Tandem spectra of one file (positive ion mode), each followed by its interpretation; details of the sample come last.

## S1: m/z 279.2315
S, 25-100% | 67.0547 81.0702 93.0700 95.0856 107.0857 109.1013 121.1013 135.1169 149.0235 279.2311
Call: Ion formula C18H31O2+; adduct and structure open. Class: Fatty Acyls. Possibly formed in the source. (p = 1.00). Observed at 5.3 min.
Annotated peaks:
- 279.2311 = C18H31O2+ (precursor)
- 135.1169 = C10H15+
- 109.1013 = C8H13+
- 107.0857 = C8H11+
- 95.0856 = C7H11+
- 93.0700 = C7H9+
- 81.0702 = C6H9+
- 67.0547 = C5H7+

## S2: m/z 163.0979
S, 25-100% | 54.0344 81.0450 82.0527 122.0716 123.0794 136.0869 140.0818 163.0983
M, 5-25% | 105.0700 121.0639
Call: Ion formula C8H11N4+; adduct and structure open. (p = 1.00). Observed at 5.8 min.
Annotated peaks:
- 163.0983 = C8H11N4+ (precursor)
- 136.0869 = C7H10N3+ (loss of HCN)
- 122.0716 = C6H8N3+ (loss of C2H3N)
- 121.0639 = C6H7N3+•
- 81.0450 = C4H5N2+ (loss of C4H6N2)
- 54.0344 = C3H4N+

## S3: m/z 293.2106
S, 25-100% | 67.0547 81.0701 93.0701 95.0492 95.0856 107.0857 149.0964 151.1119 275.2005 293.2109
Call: Ion formula C18H29O3+; adduct and structure open. Class: Fatty Acyls. (p = 1.00). Observed at 4.5 min.
Annotated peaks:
- 293.2109 = C18H29O3+ (precursor)
- 275.2005 = C18H27O2+ (loss of H2O)
- 151.1119 = C10H15O+
- 149.0964 = C10H13O+
- 107.0857 = C8H11+
- 95.0856 = C7H11+
- 95.0492 = C6H7O+
- 93.0701 = C7H9+
- 81.0701 = C6H9+
- 67.0547 = C5H7+

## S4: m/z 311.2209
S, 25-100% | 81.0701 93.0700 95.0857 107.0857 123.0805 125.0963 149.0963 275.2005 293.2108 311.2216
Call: Ion formula C18H31O4+; adduct and structure open. Class: Fatty Acyls. (p = 1.00). Observed at 4.5 min.
Annotated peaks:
- 311.2216 = C18H31O4+ (precursor)
- 293.2108 = C18H29O3+ (loss of H2O)
- 275.2005 = C18H27O2+ (loss of 2 H2O)
- 149.0963 = C10H13O+
- 107.0857 = C8H11+
- 95.0857 = C7H11+
- 93.0700 = C7H9+
- 81.0701 = C6H9+

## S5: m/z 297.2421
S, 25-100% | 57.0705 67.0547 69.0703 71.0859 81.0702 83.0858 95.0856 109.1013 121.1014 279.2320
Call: Ion formula C18H33O3+; adduct and structure open. (p = 1.00). Observed at 5.5 min.
Annotated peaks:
- 279.2320 = C18H31O2+ (loss of H2O)
- 109.1013 = C8H13+
- 95.0856 = C7H11+
- 83.0858 = C6H11+
- 81.0702 = C6H9+
- 71.0859 = C5H11+
- 69.0703 = C5H9+
- 67.0547 = C5H7+
- 57.0705 = C4H9+

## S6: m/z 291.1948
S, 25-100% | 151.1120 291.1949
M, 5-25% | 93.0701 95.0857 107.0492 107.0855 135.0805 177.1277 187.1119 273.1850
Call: Ion formula C18H27O3+; adduct and structure open. (p = 1.00). Observed at 5.0 min.
Annotated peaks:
- 291.1949 = C18H27O3+ (precursor)
- 273.1850 = C18H25O2+ (loss of H2O)
- 187.1119 = C13H15O+
- 177.1277 = C12H17O+
- 151.1120 = C10H15O+
- 135.0805 = C9H11O+
- 107.0855 = C8H11+
- 107.0492 = C7H7O+
- 95.0857 = C7H11+
- 93.0701 = C7H9+

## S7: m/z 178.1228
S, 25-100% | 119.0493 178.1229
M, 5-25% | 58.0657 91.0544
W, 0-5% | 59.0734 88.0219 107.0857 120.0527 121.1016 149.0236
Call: Ion formula C11H16NO+; adduct and structure open. Class: Benzene and substituted derivatives. (p = 1.00). Observed at 4.3 min.
Annotated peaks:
- 178.1229 = C11H16NO+ (precursor)
- 119.0493 = C8H7O+ (loss of C3H9N)
- 91.0544 = C7H7+ (loss of C4H9NO)
- 58.0657 = C3H8N+
Ranked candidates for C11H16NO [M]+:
- (3-formylphenyl)methyl-trimethylazanium, C[N+](C)(C)Cc1cccc(C=O)c1 0.31
- (2-formylphenyl)methyl-trimethylazanium, C[N+](C)(C)Cc1ccccc1C=O 0.27
- trimethyl(phenacyl)azanium, C[N+](C)(C)CC(=O)c1ccccc1 0.16
- (4-formylphenyl)methyl-trimethylazanium, C[N+](C)(C)Cc1ccc(C=O)cc1 0.04
- something else 0.22

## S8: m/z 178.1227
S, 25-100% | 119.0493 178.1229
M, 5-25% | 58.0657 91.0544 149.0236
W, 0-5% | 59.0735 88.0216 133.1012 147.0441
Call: Ion formula C11H16NO+; adduct and structure open. (p = 1.00). Observed at 4.9 min.
Annotated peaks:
- 178.1229 = C11H16NO+ (precursor)
- 119.0493 = C8H7O+ (loss of C3H9N)
- 91.0544 = C7H7+ (loss of C4H9NO)
- 58.0657 = C3H8N+
Ranked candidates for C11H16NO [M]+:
- (3-formylphenyl)methyl-trimethylazanium, C[N+](C)(C)Cc1cccc(C=O)c1 0.31
- (2-formylphenyl)methyl-trimethylazanium, C[N+](C)(C)Cc1ccccc1C=O 0.27
- trimethyl(phenacyl)azanium, C[N+](C)(C)CC(=O)c1ccccc1 0.16
- (4-formylphenyl)methyl-trimethylazanium, C[N+](C)(C)Cc1ccc(C=O)cc1 0.04
- something else 0.22

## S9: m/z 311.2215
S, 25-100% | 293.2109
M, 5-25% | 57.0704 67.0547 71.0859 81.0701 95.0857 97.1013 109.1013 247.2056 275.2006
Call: Ion formula C18H31O4+; adduct and structure open. (p = 1.00). Observed at 5.1 min.
Annotated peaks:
- 293.2109 = C18H29O3+ (loss of H2O)
- 275.2006 = C18H27O2+ (loss of 2 H2O)
- 247.2056 = C17H27O+ (loss of CH2O2 + H2O)
- 109.1013 = C8H13+
- 97.1013 = C7H13+
- 95.0857 = C7H11+
- 81.0701 = C6H9+
- 71.0859 = C5H11+
- 67.0547 = C5H7+
- 57.0704 = C4H9+

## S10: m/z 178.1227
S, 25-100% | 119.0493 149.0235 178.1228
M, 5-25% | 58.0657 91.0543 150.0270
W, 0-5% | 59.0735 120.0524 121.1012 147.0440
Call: C11H16NO+; most likely C11H16NO as [M]+. No structure assigned. (p = 0.90). Observed at 4.5 min.
Annotated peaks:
- 178.1228 = C11H16NO+ (precursor)
- 119.0493 = C8H7O+ (loss of C3H9N)
- 91.0543 = C7H7+ (loss of C4H9NO)
- 58.0657 = C3H8N+
Ranked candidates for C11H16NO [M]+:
- (2-formylphenyl)methyl-trimethylazanium, C[N+](C)(C)Cc1ccccc1C=O 0.30
- (3-formylphenyl)methyl-trimethylazanium, C[N+](C)(C)Cc1cccc(C=O)c1 0.25
- trimethyl(phenacyl)azanium, C[N+](C)(C)CC(=O)c1ccccc1 0.09
- something else 0.36

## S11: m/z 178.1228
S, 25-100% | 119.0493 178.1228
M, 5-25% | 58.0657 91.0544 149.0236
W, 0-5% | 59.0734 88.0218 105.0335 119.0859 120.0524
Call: Ion formula C11H16NO+; adduct and structure open. (p = 1.00). Observed at 5.1 min.
Annotated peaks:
- 178.1228 = C11H16NO+ (precursor)
- 119.0493 = C8H7O+ (loss of C3H9N)
- 105.0335 = C7H5O+ (loss of C4H11N)
- 91.0544 = C7H7+ (loss of C4H9NO)
- 58.0657 = C3H8N+
Ranked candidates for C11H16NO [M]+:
- (3-formylphenyl)methyl-trimethylazanium, C[N+](C)(C)Cc1cccc(C=O)c1 0.30
- (2-formylphenyl)methyl-trimethylazanium, C[N+](C)(C)Cc1ccccc1C=O 0.27
- trimethyl(phenacyl)azanium, C[N+](C)(C)CC(=O)c1ccccc1 0.16
- (4-formylphenyl)methyl-trimethylazanium, C[N+](C)(C)Cc1ccc(C=O)cc1 0.04
- something else 0.23

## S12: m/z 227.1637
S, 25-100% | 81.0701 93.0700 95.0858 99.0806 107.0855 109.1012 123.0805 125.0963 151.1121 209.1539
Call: Ion formula C13H23O3+; adduct and structure open. (p = 1.00). Observed at 4.3 min.
Annotated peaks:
- 209.1539 = C13H21O2+ (loss of H2O)
- 151.1121 = C10H15O+ (loss of C3H8O2)
- 109.1012 = C8H13+
- 107.0855 = C8H11+
- 99.0806 = C6H11O+
- 95.0858 = C7H11+
- 93.0700 = C7H9+
- 81.0701 = C6H9+

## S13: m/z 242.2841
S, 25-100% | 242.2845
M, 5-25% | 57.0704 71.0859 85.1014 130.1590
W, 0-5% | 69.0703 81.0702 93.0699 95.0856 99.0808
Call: Ion formula C16H36N+; adduct and structure open. Class: Organonitrogen compounds. (p = 1.00). Observed at 4.8 min.
Annotated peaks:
- 242.2845 = C16H36N+ (precursor)
- 130.1590 = C8H20N+
- 85.1014 = C6H13+
- 71.0859 = C5H11+
- 69.0703 = C5H9+
- 57.0704 = C4H9+

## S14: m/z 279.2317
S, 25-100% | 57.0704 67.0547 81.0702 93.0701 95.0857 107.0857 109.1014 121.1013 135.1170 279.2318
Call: Ion formula C18H31O2+; adduct and structure open. Class: Fatty Acyls. (p = 1.00). Observed at 4.9 min.
Annotated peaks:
- 279.2318 = C18H31O2+ (precursor)
- 135.1170 = C10H15+
- 109.1014 = C8H13+
- 107.0857 = C8H11+
- 95.0857 = C7H11+
- 93.0701 = C7H9+
- 81.0702 = C6H9+
- 67.0547 = C5H7+
- 57.0704 = C4H9+

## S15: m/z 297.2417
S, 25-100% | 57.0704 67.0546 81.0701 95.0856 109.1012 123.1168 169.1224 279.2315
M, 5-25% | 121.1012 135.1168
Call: Ion formula C18H33O3+; adduct and structure open. (p = 1.00). Observed at 5.4 min.
Annotated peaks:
- 279.2315 = C18H31O2+ (loss of H2O)
- 169.1224 = C10H17O2+
- 135.1168 = C10H15+
- 123.1168 = C9H15+
- 109.1012 = C8H13+
- 95.0856 = C7H11+
- 81.0701 = C6H9+
- 67.0546 = C5H7+
- 57.0704 = C4H9+

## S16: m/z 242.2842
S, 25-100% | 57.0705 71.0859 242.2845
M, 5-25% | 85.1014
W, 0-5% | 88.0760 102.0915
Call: Ion formula C16H36N+; adduct and structure open. Class: Organonitrogen compounds. (p = 1.00). Observed at 5.5 min.
Annotated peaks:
- 242.2845 = C16H36N+ (precursor)
- 85.1014 = C6H13+
- 71.0859 = C5H11+
- 57.0705 = C4H9+

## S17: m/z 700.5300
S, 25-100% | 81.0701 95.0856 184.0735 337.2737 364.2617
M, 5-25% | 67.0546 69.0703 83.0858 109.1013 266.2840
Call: Ion formula C39H75NO7P+; adduct and structure open. Class: Glycerophospholipids. (p = 1.00). Observed at 5.4 min.
Annotated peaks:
- 337.2737 = C21H37O3+
- 266.2840 = C18H36N+
- 184.0735 = C5H15NO4P+
- 109.1013 = C8H13+
- 95.0856 = C7H11+
- 83.0858 = C6H11+
- 81.0701 = C6H9+
- 69.0703 = C5H9+
- 67.0546 = C5H7+

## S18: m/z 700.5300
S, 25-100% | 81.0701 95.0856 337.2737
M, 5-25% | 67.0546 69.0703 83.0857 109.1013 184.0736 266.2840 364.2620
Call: Ion formula C39H75NO7P+; adduct and structure open. Class: Glycerophospholipids. (p = 1.00). Observed at 5.8 min.
Annotated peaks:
- 337.2737 = C21H37O3+
- 266.2840 = C18H36N+
- 184.0736 = C5H15NO4P+
- 109.1013 = C8H13+
- 95.0856 = C7H11+
- 83.0857 = C6H11+
- 81.0701 = C6H9+
- 69.0703 = C5H9+
- 67.0546 = C5H7+

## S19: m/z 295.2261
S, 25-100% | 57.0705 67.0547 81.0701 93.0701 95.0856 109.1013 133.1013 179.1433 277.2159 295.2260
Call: Ion formula C18H31O3+; adduct and structure open. Class: Fatty Acyls. (p = 0.99). Observed at 4.9 min.
Annotated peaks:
- 295.2260 = C18H31O3+ (precursor)
- 277.2159 = C18H29O2+ (loss of H2O)
- 179.1433 = C12H19O+
- 109.1013 = C8H13+
- 95.0856 = C7H11+
- 93.0701 = C7H9+
- 81.0701 = C6H9+
- 67.0547 = C5H7+
- 57.0705 = C4H9+

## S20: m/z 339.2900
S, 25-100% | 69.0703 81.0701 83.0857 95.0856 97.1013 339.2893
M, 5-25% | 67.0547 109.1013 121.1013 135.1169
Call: Ion formula C21H39O3+; adduct and structure open. Class: Glycerolipids. Possibly formed in the source. (p = 1.00). Observed at 5.1 min.
Annotated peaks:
- 339.2893 = C21H39O3+ (precursor)
- 135.1169 = C10H15+
- 109.1013 = C8H13+
- 97.1013 = C7H13+
- 95.0856 = C7H11+
- 83.0857 = C6H11+
- 81.0701 = C6H9+
- 69.0703 = C5H9+
- 67.0547 = C5H7+

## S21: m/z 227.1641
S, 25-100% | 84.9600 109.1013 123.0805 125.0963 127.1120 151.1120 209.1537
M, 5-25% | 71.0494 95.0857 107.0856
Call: Ion formula C13H23O3+; adduct and structure open. (p = 1.00). Observed at 4.6 min.
Annotated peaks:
- 209.1537 = C13H21O2+ (loss of H2O)
- 151.1120 = C10H15O+ (loss of C3H8O2)
- 127.1120 = C8H15O+
- 109.1013 = C8H13+
- 107.0856 = C8H11+
- 95.0857 = C7H11+
- 71.0494 = C4H7O+

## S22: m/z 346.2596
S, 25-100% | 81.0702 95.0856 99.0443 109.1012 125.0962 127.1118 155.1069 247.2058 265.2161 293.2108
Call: C18H36NO5+; most likely C18H32O5 as [M+NH4]+. No structure assigned. (p = 0.91). Observed at 4.7 min.
Annotated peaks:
- 293.2108 = C18H29O3+ (loss of 2 H2O + NH3)
- 265.2161 = C17H29O2+ (loss of CH7NO3)
- 247.2058 = C17H27O+ (loss of CH9NO4)
- 155.1069 = C9H15O2+
- 127.1118 = C8H15O+
- 109.1012 = C8H13+
- 99.0443 = C5H7O2+
- 95.0856 = C7H11+
- 81.0702 = C6H9+

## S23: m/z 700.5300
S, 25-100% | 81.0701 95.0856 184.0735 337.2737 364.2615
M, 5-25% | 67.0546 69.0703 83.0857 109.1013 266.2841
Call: Ion formula C39H75NO7P+; adduct and structure open. Class: Glycerophospholipids. (p = 1.00). Observed at 5.2 min.
Annotated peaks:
- 337.2737 = C21H37O3+
- 266.2841 = C18H36N+
- 184.0735 = C5H15NO4P+
- 109.1013 = C8H13+
- 95.0856 = C7H11+
- 83.0857 = C6H11+
- 81.0701 = C6H9+
- 69.0703 = C5H9+
- 67.0546 = C5H7+

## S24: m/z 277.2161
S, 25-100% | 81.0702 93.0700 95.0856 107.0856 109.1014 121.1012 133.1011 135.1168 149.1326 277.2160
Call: Ion formula C18H29O2+; adduct and structure open. (p = 1.00). Observed at 4.4 min.
Annotated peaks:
- 277.2160 = C18H29O2+ (precursor)
- 149.1326 = C11H17+
- 135.1168 = C10H15+
- 109.1014 = C8H13+
- 107.0856 = C8H11+
- 95.0856 = C7H11+
- 93.0700 = C7H9+
- 81.0702 = C6H9+

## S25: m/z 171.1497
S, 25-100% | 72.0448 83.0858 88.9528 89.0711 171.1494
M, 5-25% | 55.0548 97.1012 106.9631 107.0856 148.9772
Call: Ion formula C9H19N2O+; adduct and structure open. (p = 0.96). Observed at 4.6 min.
Annotated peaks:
- 171.1494 = C9H19N2O+ (precursor)
- 107.0856 = C8H11+ (loss of CH8N2O)
- 97.1012 = C7H13+ (loss of C2H6N2O)
- 89.0711 = C3H9N2O+ (loss of C6H10)
- 83.0858 = C6H11+ (loss of C3H8N2O)
- 72.0448 = C3H6NO+ (loss of C6H13N)
- 55.0548 = C4H7+
Ranked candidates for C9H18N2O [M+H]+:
- 3-Cyclohexyl-1,1-dimethylurea, CN(C)C(=O)NC1CCCCC1 0.36
- something else 0.64

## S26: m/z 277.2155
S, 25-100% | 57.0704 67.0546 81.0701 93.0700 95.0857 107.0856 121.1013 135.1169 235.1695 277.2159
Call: Ion formula C18H29O2+; adduct and structure open. (p = 1.00). Observed at 5.3 min.
Annotated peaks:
- 277.2159 = C18H29O2+ (precursor)
- 235.1695 = C15H23O2+ (loss of C3H6)
- 135.1169 = C10H15+
- 107.0856 = C8H11+
- 95.0857 = C7H11+
- 93.0700 = C7H9+
- 81.0701 = C6H9+
- 67.0546 = C5H7+
- 57.0704 = C4H9+

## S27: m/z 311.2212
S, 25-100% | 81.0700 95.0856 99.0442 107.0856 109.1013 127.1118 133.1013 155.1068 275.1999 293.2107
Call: Ion formula C18H31O4+; adduct and structure open. (p = 1.00). Observed at 4.6 min.
Annotated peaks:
- 293.2107 = C18H29O3+ (loss of H2O)
- 275.1999 = C18H27O2+ (loss of 2 H2O)
- 155.1068 = C9H15O2+
- 127.1118 = C8H15O+
- 109.1013 = C8H13+
- 107.0856 = C8H11+
- 99.0442 = C5H7O2+
- 95.0856 = C7H11+
- 81.0700 = C6H9+

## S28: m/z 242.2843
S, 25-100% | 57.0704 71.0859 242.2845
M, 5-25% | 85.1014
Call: Ion formula C16H36N+; adduct and structure open. Possibly formed in the source. (p = 1.00). Observed at 5.7 min.
Annotated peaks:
- 242.2845 = C16H36N+ (precursor)
- 85.1014 = C6H13+
- 71.0859 = C5H11+
- 57.0704 = C4H9+

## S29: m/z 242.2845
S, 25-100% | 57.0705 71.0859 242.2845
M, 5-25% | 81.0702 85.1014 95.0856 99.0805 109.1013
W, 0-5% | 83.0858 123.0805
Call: Ion formula C16H36N+; adduct and structure open. Class: Organonitrogen compounds. (p = 1.00). Observed at 5.0 min.
Annotated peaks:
- 242.2845 = C16H36N+ (precursor)
- 85.1014 = C6H13+
- 83.0858 = C6H11+
- 71.0859 = C5H11+
- 57.0705 = C4H9+

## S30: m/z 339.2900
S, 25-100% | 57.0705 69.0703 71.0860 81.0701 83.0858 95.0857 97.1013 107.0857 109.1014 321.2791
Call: Ion formula C21H39O3+; adduct and structure open. Class: Fatty Acyls. (p = 1.00). Observed at 5.6 min.
Annotated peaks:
- 321.2791 = C21H37O2+ (loss of H2O)
- 109.1014 = C8H13+
- 107.0857 = C8H11+
- 97.1013 = C7H13+
- 95.0857 = C7H11+
- 83.0858 = C6H11+
- 81.0701 = C6H9+
- 71.0860 = C5H11+
- 69.0703 = C5H9+
- 57.0705 = C4H9+

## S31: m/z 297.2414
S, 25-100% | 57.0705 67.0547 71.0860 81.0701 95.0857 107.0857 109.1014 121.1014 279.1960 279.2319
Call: Ion formula C18H33O3+; adduct and structure open. (p = 1.00). Observed at 4.9 min.
Annotated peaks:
- 279.2319 = C18H31O2+ (loss of H2O)
- 109.1014 = C8H13+
- 107.0857 = C8H11+
- 95.0857 = C7H11+
- 81.0701 = C6H9+
- 71.0860 = C5H11+
- 67.0547 = C5H7+
- 57.0705 = C4H9+

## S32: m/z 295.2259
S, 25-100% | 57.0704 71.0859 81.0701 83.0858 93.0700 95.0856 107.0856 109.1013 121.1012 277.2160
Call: Ion formula C18H31O3+; adduct and structure open. (p = 1.00). Observed at 5.2 min.
Annotated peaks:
- 277.2160 = C18H29O2+ (loss of H2O)
- 109.1013 = C8H13+
- 107.0856 = C8H11+
- 95.0856 = C7H11+
- 93.0700 = C7H9+
- 83.0858 = C6H11+
- 81.0701 = C6H9+
- 71.0859 = C5H11+
- 57.0704 = C4H9+

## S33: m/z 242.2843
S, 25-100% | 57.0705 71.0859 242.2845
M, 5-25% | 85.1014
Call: Ion formula C16H36N+; adduct and structure open. Class: Organonitrogen compounds. (p = 1.00). Observed at 5.9 min.
Annotated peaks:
- 242.2845 = C16H36N+ (precursor)
- 85.1014 = C6H13+
- 71.0859 = C5H11+
- 57.0705 = C4H9+

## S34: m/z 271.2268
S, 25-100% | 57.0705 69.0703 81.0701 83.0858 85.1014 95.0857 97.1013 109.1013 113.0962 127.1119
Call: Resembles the [M+H]+ spectrum of FA 18:2;O (m/z 297.2424); the precursor differs by -C2H2. (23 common, 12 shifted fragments) Formula C16H30O3, [M+H]+. Probably C2H2 fewer; the site is not known. The formula is firmer than the structure. Observed at 5.3 min.
Annotated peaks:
- 127.1119 = C8H15O+
- 113.0962 = C7H13O+
- 109.1013 = C8H13+
- 97.1013 = C7H13+
- 95.0857 = C7H11+
- 85.1014 = C6H13+
- 83.0858 = C6H11+
- 81.0701 = C6H9+
- 69.0703 = C5H9+
- 57.0705 = C4H9+

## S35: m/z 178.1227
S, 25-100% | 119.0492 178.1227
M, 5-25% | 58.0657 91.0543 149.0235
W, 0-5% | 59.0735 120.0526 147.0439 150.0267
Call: Ion formula C11H16NO+; adduct and structure open. Class: Benzene and substituted derivatives. (p = 1.00). Observed at 4.7 min.
Annotated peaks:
- 178.1227 = C11H16NO+ (precursor)
- 119.0492 = C8H7O+ (loss of C3H9N)
- 91.0543 = C7H7+ (loss of C4H9NO)
- 58.0657 = C3H8N+
Ranked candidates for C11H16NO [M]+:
- (3-formylphenyl)methyl-trimethylazanium, C[N+](C)(C)Cc1cccc(C=O)c1 0.31
- (2-formylphenyl)methyl-trimethylazanium, C[N+](C)(C)Cc1ccccc1C=O 0.27
- trimethyl(phenacyl)azanium, C[N+](C)(C)CC(=O)c1ccccc1 0.16
- (4-formylphenyl)methyl-trimethylazanium, C[N+](C)(C)Cc1ccc(C=O)cc1 0.04
- something else 0.22

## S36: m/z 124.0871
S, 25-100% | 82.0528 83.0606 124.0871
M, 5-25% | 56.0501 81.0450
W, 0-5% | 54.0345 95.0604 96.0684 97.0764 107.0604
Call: Ion formula C6H10N3+; adduct and structure open. (p = 1.00). Observed at 5.8 min.
Annotated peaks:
- 124.0871 = C6H10N3+ (precursor)
- 107.0604 = C6H7N2+ (loss of NH3)
- 97.0764 = C5H9N2+ (loss of HCN)
- 95.0604 = C5H7N2+ (loss of CH3N)
- 83.0606 = C4H7N2+ (loss of C2H3N)
- 81.0450 = C4H5N2+ (loss of C2H5N)
- 56.0501 = C3H6N+ (loss of C3H4N2)
- 54.0345 = C3H4N+ (loss of C3H6N2)

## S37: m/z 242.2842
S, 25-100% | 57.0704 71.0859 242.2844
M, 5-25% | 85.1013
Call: Ion formula C16H36N+; adduct and structure open. Class: Organonitrogen compounds. (p = 1.00). Observed at 5.3 min.
Annotated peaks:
- 242.2844 = C16H36N+ (precursor)
- 85.1013 = C6H13+
- 71.0859 = C5H11+
- 57.0704 = C4H9+

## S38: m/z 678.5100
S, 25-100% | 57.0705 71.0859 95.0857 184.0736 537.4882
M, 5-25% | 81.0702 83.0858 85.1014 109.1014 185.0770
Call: Ion formula C36H73NO8P+; adduct and structure open. Class: Glycerophospholipids. (p = 1.00). Observed at 5.5 min.
Annotated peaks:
- 537.4882 = C34H65O4+
- 184.0736 = C5H15NO4P+
- 109.1014 = C8H13+
- 95.0857 = C7H11+
- 85.1014 = C6H13+
- 83.0858 = C6H11+
- 81.0702 = C6H9+
- 71.0859 = C5H11+
- 57.0705 = C4H9+

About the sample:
Organism: Homo sapiens
Instrument: Q Exactive
Preparation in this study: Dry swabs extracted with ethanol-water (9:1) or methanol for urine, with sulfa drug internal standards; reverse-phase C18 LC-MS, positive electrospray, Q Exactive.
This injection: material: vagina; extract: ethanol-water (9:1); method: C18 positive ESI, Q Exactive; clinical group: healthy
Title: Amerindians UrbanizationGradient
Tags: feces, urine, skin, urban
Repository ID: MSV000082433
